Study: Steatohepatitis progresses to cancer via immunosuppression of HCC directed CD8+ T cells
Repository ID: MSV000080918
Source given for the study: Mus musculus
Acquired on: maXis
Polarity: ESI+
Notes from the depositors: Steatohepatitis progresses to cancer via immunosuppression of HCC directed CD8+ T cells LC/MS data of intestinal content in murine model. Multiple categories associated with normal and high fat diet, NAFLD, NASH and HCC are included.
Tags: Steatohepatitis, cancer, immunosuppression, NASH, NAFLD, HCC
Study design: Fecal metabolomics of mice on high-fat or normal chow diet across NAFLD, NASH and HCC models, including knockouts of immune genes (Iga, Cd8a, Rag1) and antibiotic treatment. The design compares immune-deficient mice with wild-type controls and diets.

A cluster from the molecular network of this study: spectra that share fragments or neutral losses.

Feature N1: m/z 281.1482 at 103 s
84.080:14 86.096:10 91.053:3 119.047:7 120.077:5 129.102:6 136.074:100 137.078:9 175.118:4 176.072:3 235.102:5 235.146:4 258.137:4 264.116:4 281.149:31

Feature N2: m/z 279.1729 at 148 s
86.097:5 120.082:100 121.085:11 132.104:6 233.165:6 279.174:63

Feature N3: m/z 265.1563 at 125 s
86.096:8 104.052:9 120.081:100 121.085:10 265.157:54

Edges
N2 = N3 +CH2 (14.017)
N1 = N3 +O (15.992)

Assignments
N3: Neutral formula C14H20N2O3 ([M+H]+); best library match Phenylalanylvaline, SMILES NC(Cc1ccccc1)C(=O)NC(C(=O)O)C(C)C. Class: Carboxylic acids and derivatives.
N2: [M+H]+, C15H22N2O3, CCC(C)C(NC(=O)C(N)Cc1ccccc1)C(=O)O, Phenylalanylisoleucine [level 2] Could also be H-Phe-Leu-OH (CC(C)CC(NC(=O)C(N)Cc1ccccc1)C(=O)O). Class: Organic acids and derivatives / Carboxylic acids and derivatives.
N1: Formula C14H20N2O4, ion [M+H]+. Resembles Tyrosyl-Valine (CC(C)C(NC(=O)C(N)Cc1ccc(O)cc1)C(=O)O) but not peak for peak; possibly an isomer. Class: Organic acids and derivatives > Carboxylic acids and derivatives.
